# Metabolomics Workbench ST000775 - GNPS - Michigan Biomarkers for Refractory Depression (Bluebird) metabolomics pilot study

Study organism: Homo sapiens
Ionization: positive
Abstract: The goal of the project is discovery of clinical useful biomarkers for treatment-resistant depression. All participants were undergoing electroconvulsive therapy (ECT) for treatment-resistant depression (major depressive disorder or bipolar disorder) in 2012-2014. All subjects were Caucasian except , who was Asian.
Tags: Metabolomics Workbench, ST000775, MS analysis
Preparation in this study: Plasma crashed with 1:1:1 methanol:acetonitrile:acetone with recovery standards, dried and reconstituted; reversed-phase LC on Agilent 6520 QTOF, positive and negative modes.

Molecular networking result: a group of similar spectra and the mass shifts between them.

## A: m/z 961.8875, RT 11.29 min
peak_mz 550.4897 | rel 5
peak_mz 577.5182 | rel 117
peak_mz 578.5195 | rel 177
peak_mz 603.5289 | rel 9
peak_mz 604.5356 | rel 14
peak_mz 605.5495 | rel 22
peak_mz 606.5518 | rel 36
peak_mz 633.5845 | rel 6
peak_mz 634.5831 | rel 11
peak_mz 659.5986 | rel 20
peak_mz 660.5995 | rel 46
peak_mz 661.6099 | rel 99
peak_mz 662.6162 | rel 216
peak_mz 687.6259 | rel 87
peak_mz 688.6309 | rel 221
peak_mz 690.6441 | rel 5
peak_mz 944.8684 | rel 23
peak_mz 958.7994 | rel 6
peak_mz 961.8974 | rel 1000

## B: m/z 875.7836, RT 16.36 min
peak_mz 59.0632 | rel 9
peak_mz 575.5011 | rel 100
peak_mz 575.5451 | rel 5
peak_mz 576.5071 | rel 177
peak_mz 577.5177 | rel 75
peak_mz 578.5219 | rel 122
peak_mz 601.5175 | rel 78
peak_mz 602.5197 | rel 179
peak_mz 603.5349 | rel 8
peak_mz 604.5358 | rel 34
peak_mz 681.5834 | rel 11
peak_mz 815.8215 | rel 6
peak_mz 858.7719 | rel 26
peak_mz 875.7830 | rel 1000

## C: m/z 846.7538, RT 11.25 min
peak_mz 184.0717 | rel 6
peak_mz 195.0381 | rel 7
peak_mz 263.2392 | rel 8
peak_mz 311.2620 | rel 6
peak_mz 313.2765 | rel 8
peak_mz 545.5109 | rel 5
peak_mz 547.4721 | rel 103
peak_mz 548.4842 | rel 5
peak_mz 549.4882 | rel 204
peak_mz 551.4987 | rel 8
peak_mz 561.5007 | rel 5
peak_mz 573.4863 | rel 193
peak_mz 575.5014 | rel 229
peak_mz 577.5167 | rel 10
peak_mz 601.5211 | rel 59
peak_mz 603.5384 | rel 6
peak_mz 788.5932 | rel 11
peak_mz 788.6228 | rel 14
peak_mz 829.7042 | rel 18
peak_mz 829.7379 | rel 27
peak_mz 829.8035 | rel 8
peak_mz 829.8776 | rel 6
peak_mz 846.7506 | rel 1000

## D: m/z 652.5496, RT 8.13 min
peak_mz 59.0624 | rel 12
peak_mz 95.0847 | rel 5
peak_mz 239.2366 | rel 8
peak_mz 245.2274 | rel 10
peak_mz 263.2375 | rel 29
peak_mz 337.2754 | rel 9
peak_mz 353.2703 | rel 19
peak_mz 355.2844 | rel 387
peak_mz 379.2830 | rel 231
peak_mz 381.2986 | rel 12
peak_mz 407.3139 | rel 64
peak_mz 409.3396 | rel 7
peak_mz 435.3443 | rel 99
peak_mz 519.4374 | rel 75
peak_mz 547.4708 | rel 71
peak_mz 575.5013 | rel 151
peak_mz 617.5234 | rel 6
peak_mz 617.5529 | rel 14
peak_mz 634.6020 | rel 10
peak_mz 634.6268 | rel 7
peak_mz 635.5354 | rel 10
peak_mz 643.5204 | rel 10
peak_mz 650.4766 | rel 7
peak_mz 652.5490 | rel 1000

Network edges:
C to B: +29.0297, +CH3N
D to C: +194.2042, +C14H26
B to A: +86.1039, +C6H14

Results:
C: [M+NH4]+ of TG 50:3, C53H96O6 (rule-based lipid annotation).
B: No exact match. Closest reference: TG 50:3 ([M+NH4]+ 846.7545), shifted by +29.0265 (+CH3N). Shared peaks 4, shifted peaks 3. Ion C54H103N2O6+, neutral C54H99NO6. Treat the relationship as a lead only.
D: triacylglycerol; TG 36:2; C39H70O6; [M+NH4]+.
A: Ion formula probably C60H117N2O6+. This ion alone may not settle the call.
